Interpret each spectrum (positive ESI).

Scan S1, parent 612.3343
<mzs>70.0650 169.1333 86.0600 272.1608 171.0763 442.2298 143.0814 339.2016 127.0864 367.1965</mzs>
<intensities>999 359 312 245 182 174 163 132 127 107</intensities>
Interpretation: Fragments: 442.2298 C19H32N5O7+, 171.0763 C7H11N2O3+, 169.1333 C9H17N2O+, 143.0814 C6H11N2O2+, 86.0600 C4H8NO+, 70.0650 C4H8N+. Ion C27H46N7O9+, likely [M+H]+ of C27H45N7O9; structure open. Class: Polypeptides. Estimated probability 0.97. Retention 7.6 min. Collision energy 50.

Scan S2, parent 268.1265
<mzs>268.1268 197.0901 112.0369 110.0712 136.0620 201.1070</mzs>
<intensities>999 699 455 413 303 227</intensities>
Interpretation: Ion formula C10H19N3NaO4+; adduct and structure open. This ion alone may not settle the call. Estimated probability 0.94. Retention 7.8 min. Collision energy 50.

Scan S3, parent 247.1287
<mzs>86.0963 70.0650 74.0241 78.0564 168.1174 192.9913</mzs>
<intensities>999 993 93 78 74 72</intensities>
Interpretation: Ion C10H19N2O5+, likely [M+H]+ of C10H18N2O5; structure open. Class: Carboxylic acids and derivatives. Estimated probability 0.97. Retention 7.6 min. Collision energy 50.
Chance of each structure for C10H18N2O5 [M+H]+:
- Ile-Asp, CCC(C)C(N)C(=O)NC(CC(=O)O)C(=O)O 10%
- Leu-Asp, CC(C)CC(N)C(=O)NC(CC(=O)O)C(=O)O 4%
- beta-Aspartylleucine, CC(C)CC(NC(=O)CC(N)C(=O)O)C(=O)O 4%
- none of these 82%

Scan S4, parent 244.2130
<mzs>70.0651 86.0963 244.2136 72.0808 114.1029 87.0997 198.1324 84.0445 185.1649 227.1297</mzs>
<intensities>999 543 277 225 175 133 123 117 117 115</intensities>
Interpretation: Peaks explained: 114.1029 C5H12N3+, 86.0963 C5H12N+, 72.0808 C4H10N+, 70.0651 C4H8N+. Ion C11H26N5O+, likely [M+H]+ of C11H25N5O; structure open. Estimated probability 0.95. Retention 7.7 min. Collision energy 50.
Chance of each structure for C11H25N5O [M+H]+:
- CC(C)CC(N)C(=O)NCCCCNC(=N)N (in silico) 7%
- CCC(C)C(N)C(=O)NCCCCNC(=N)N (in silico) 6%
- none of these 87%

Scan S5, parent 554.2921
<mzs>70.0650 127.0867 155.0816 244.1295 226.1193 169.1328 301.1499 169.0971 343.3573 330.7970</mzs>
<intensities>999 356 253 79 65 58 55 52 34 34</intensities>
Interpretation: Ion C24H40N7O8+, likely [M+H]+ of C24H39N7O8; structure open. Class: Polypeptides. Estimated probability 0.94. Retention 7.9 min. Collision energy 50.
Chance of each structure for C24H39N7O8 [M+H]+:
- CC(NC(=O)C1CCCN1C(=O)CNC(=O)C(NC(=O)C1CCCN1C(=O)CN)C(C)C)C(=O)NCC(=O)O (in silico) 13%
- none of these 87%

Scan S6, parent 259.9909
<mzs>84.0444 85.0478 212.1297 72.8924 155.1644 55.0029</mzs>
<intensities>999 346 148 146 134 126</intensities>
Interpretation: No annotation. Retention 7.6 min. Collision energy 50.

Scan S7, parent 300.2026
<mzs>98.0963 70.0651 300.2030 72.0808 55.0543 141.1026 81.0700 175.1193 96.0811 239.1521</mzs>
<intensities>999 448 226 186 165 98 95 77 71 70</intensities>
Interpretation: Ion C13H26N5O3+, likely [M+H]+ of C13H25N5O3; structure open. Estimated probability 0.85. Retention 7.8 min. Collision energy 50.

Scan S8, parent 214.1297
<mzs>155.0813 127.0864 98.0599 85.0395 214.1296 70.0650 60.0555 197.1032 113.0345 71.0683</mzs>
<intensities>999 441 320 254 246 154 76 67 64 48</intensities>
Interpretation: Assigned ions: 197.1032 C8H13N4O2+, 155.0813 C7H11N2O2+, 127.0864 C6H11N2O+, 98.0599 C5H8NO+, 85.0395 C3H5N2O+, 70.0650 C4H8N+. Ion formula C8H16N5O2+; adduct and structure open. Class: Carboxylic acids and derivatives. Estimated probability 1.00. Retention 7.7 min. Collision energy 50.

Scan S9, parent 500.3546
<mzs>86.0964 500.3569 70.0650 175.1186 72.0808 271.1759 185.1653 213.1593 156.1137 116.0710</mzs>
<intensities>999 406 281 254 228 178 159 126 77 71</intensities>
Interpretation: Peaks explained: 175.1186 C6H15N4O2+, 86.0964 C5H12N+, 70.0650 C4H8N+. Ion C23H46N7O5+, likely [M+H]+ of C23H45N7O5; structure open. Class: Polypeptides. Estimated probability 0.98. Retention 7.7 min. Collision energy 50.

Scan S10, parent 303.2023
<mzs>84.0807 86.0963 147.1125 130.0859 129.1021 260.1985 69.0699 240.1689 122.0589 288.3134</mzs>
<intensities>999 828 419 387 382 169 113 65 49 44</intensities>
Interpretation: Ion C13H27N4O4+, likely [M+H]+ of C13H26N4O4; structure open. Estimated probability 0.99. Retention 7.7 min. Collision energy 50.
Chance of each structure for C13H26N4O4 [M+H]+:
- CCC(C)C(NC(N)=O)C(=O)NC(CCCCN)C(=O)O (in silico) 17%
- none of these 83%

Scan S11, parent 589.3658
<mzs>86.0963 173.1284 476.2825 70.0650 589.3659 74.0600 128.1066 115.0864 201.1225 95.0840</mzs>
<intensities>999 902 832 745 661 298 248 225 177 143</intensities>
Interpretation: Ion C25H49N8O8+, likely [M+H]+ of C25H48N8O8; structure open. Class: Carboxylic acids and derivatives. Estimated probability 0.97. Retention 7.7 min. Collision energy 50.

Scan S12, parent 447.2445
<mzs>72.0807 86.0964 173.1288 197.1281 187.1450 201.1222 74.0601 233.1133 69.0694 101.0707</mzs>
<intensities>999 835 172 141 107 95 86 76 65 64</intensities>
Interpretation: Ion C19H35N4O8+, likely [M+H]+ of C19H34N4O8; structure open. Estimated probability 0.99. Retention 7.7 min. Collision energy 50.
Chance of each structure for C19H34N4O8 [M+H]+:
- CCC(C)C(N)C(=O)NC(C(=O)NC(C(=O)NC(CC(=O)O)C(=O)O)C(C)C)C(C)O (in silico) 14%
- none of these 86%

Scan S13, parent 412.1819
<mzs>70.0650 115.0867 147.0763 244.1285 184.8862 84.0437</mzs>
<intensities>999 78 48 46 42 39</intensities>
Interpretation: Ion C17H26N5O7+, likely [M+H]+ of C17H25N5O7; structure open. Estimated probability 0.95. Retention 7.9 min. Collision energy 50.
Chance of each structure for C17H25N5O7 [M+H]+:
- CC(NC(=O)C1CCCN1C(=O)CNC(=O)C1CCC(=O)N1)C(=O)NCC(=O)O (in silico) 22%
- none of these 78%

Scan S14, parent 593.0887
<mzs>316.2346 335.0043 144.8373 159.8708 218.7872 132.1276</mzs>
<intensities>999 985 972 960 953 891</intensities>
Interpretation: Unassigned. Retention 7.6 min. Collision energy 50.

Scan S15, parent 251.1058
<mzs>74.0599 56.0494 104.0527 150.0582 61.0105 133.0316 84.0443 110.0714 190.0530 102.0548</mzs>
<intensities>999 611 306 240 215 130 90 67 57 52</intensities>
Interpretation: Level 3: C9H18N2O4S | [M+H]+ | Thr-Met or isomer | CSCCC(NC(=O)C(N)C(C)O)C(=O)O. Retention 7.9 min. Collision energy 50.

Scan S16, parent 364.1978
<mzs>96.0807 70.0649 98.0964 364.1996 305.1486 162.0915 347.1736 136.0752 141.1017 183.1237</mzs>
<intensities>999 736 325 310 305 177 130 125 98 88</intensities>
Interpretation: Ion C17H26N5O4+, likely [M+H]+ of C17H25N5O4; structure open. Class: Carboxylic acids and derivatives. Estimated probability 0.85. Retention 7.9 min. Collision energy 50.

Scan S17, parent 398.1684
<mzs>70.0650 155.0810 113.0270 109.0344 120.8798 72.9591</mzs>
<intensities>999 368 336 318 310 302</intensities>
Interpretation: Ion C16H29KN3O6+, likely [M+K]+ of C16H29N3O6; structure open. This ion alone may not settle the call. Estimated probability 0.91. Retention 7.9 min. Collision energy 50.

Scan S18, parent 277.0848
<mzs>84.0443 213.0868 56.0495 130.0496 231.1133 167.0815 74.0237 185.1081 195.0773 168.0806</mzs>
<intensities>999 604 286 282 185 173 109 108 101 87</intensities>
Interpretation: Main product ions: 213.0868 C9H13N2O4+, 84.0443 C4H6NO+, 56.0495 C3H6N+. Ion formula C10H17N2O5S+; adduct and structure open. Class: Carboxylic acids and derivatives. Estimated probability 0.98. Retention 7.8 min. Collision energy 50.
Chance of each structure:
- C[S+]([O-])CCC(NC(=O)C(N)CCC(=O)O)C(=O)O as [M+H-H2O]+ 15%
- CS(=O)CCC(NC(=O)C1CCC(=O)N1)C(=O)O as [M+H]+ (in silico) 6%
- none of these 79%

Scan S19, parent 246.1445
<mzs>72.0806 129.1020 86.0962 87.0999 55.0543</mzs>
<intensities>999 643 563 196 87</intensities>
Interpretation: Ion C10H20N3O4+, likely [M+H]+ of C10H19N3O4; structure open. Estimated probability 0.99. Retention 7.8 min. Collision energy 50.

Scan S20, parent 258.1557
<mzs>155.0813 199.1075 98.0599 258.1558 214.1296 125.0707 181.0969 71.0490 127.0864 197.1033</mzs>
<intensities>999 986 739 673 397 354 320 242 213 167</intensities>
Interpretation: Ion C10H20N5O3+, likely [M+H]+ of C10H19N5O3; structure open. Estimated probability 0.98. Retention 7.8 min. Collision energy 50.
Chance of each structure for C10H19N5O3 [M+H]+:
- CC(O)C1NC(=O)C(CCCNC(=N)N)NC1=O (in silico) 22%
- none of these 78%

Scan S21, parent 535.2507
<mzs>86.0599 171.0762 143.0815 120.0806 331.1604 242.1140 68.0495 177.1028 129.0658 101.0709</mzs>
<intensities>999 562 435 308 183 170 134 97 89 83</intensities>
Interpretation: Ion C24H35N6O8+, likely [M+H]+ of C24H34N6O8; structure open. Estimated probability 0.96. Retention 7.9 min. Collision energy 50.
Chance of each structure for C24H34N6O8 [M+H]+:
- CC(NC(=O)C(C)NC(=O)CNC(=O)C1CC(O)CN1C(=O)C(Cc1ccccc1)NC(=O)CN)C(=O)O (in silico) 19%
- none of these 81%

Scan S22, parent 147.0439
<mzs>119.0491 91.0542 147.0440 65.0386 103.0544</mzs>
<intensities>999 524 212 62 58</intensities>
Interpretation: Ion formula C9H7O2+; adduct and structure open. May be an in-source fragment. Estimated probability 1.00. Retention 7.6 min. Collision energy 50.

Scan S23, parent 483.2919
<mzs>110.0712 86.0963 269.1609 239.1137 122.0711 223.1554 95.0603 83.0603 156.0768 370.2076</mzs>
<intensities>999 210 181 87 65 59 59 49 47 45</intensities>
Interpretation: Ion C22H39N6O6+, likely [M+H]+ of C22H38N6O6; structure open. Class: Polypeptides. Estimated probability 1.00. Retention 7.9 min. Collision energy 50.

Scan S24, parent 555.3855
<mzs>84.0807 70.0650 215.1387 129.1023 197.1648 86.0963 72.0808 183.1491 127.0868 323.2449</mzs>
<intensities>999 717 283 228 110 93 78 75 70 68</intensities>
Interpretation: Ion C27H51N6O6+, likely [M+H]+ of C27H50N6O6; structure open. Class: Polypeptides. Estimated probability 0.98. Retention 7.8 min. Collision energy 50.

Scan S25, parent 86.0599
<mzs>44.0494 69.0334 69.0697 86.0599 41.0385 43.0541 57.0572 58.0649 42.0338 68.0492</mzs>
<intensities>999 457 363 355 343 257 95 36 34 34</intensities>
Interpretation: Main product ions: 69.0334 C4H5O+, 44.0494 C2H6N+. Ion formula C4H8NO+; adduct and structure open. Estimated probability 0.99. Retention 7.6 min. Collision energy 50.

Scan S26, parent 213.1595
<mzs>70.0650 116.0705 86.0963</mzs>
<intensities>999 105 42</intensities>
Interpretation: Ion formula C11H21N2O2+; adduct and structure open. Estimated probability 0.99. Retention 7.9 min. Collision energy 50.

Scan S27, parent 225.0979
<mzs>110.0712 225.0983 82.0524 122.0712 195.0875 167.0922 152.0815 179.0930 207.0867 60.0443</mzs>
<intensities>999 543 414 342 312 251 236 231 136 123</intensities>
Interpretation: Level 3: related to the [M+H]+ ion of Ser-His, NC(CO)C(=O)NC(Cc1cnc[nH]1)C(=O)O, with -H2O (-18.0106 Da). 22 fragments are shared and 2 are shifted. Ion formula C9H13N4O3+. The link is tentative. Retention 7.8 min. Collision energy 50.

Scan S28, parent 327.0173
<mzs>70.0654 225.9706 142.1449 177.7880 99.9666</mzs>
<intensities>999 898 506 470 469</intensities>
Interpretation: Unknown. Retention 7.7 min. Collision energy 50.

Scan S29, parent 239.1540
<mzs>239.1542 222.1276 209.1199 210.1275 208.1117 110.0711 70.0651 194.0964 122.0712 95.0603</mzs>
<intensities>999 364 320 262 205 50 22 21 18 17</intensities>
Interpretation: Fragment formulas: 222.1276 C16H16N+, 210.1275 C15H16N+, 208.1117 C15H14N+, 70.0651 C4H8N+. Ion formula C16H19N2+; adduct and structure open. Estimated probability 1.00. Retention 7.6 min. Collision energy 50.

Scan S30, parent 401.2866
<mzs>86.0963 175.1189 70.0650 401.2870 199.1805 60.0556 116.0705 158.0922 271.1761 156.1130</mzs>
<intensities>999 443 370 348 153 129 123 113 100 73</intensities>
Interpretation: [M+H]+ of C18H36N6O4: isoleucylleucylarginine, CCC(C)C(N)C(=O)NC(CC(C)C)C(=O)NC(CCCN=C(N)N)C(=O)O, or an isomer much like it. Class: Polypeptides. Estimated probability 0.98. Retention 7.9 min. Collision energy 50.
Chance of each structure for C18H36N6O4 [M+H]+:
- leucylleucylarginine, CC(C)CC(N)C(=O)NC(CC(C)C)C(=O)NC(CCCN=C(N)N)C(=O)O 30%
- isoleucylleucylarginine, CCC(C)C(N)C(=O)NC(CC(C)C)C(=O)NC(CCCN=C(N)N)C(=O)O 4%
- leucylisoleucylarginine, CCC(C)C(NC(=O)C(N)CC(C)C)C(=O)NC(CCCN=C(N)N)C(=O)O 3%
- none of these 63%

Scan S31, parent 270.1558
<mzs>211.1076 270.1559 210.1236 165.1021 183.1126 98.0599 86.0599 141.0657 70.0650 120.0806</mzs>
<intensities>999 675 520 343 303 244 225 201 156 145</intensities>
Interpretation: Ion C11H20N5O3+, likely [M+H]+ of C11H19N5O3; structure open. Class: Carboxylic acids and derivatives. Estimated probability 0.99. Retention 7.9 min. Collision energy 50.
Chance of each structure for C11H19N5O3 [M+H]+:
- N=C(N)NCCCC1NC(=O)C2CC(O)CN2C1=O (in silico) 20%
- none of these 80%

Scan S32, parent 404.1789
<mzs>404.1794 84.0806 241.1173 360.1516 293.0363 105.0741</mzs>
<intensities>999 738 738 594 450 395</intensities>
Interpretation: Ion C18H27N3NaO6+, likely [M+Na]+ of C18H27N3O6; structure open. This ion alone may not settle the call. Estimated probability 0.93. Retention 7.8 min. Collision energy 50.

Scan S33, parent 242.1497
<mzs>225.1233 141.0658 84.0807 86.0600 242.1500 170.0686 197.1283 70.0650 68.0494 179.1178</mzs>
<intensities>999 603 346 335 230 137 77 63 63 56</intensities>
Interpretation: Ion C11H20N3O3+, likely [M+H]+ of C11H19N3O3; structure open. Class: Carboxylic acids and derivatives. Estimated probability 0.90. Retention 7.7 min. Collision energy 50.
Chance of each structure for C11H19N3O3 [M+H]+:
- NCCCCC1NC(=O)C2CC(O)CN2C1=O (in silico) 12%
- none of these 88%

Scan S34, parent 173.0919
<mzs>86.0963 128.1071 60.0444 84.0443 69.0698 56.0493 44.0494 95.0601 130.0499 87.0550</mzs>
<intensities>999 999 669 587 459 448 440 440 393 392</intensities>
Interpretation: Ion formula C7H13N2O3+; adduct and structure open. Estimated probability 0.98. Retention 7.8 min. Collision energy 50.

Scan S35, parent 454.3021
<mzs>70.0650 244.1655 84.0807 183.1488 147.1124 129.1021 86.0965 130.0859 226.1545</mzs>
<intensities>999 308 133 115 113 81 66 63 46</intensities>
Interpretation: Ion formula C22H40N5O5+; adduct and structure open. Class: Polypeptides. Estimated probability 1.00. Retention 8.0 min. Collision energy 50.

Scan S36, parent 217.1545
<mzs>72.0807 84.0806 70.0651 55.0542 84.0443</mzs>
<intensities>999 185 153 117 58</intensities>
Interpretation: Ion C10H21N2O3+, likely [M+H]+ of C10H20N2O3; structure open. Estimated probability 0.87. Retention 7.9 min. Collision energy 50.
Chance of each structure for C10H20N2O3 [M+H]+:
- Valylvaline, CC(C)C(N)C(=O)NC(C(=O)O)C(C)C 13%
- none of these 87%

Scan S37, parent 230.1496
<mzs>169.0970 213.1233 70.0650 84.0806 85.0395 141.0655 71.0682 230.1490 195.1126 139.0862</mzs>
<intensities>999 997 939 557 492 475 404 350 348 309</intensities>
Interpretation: Fragments: 213.1233 C10H17N2O3+, 169.0970 C8H13N2O2+, 70.0650 C4H8N+. Ion C10H20N3O3+, likely [M+H]+ of C10H19N3O3; structure open. Estimated probability 0.83. Retention 7.8 min. Collision energy 50.
Chance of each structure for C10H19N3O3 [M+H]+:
- CC(O)C1NC(=O)C(CCCCN)NC1=O (in silico) 13%
- none of these 87%

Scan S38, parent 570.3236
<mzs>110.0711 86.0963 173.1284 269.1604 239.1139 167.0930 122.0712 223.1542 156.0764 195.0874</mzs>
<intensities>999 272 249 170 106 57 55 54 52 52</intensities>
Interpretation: Ion C25H44N7O8+, likely [M+H]+ of C25H43N7O8; structure open. Estimated probability 1.00. Retention 7.9 min. Collision energy 50.

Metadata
MS platform: Thermo Orbitrap Exploris 240
Run type: pooled QC
This injection: material: Bacterial cells
Project: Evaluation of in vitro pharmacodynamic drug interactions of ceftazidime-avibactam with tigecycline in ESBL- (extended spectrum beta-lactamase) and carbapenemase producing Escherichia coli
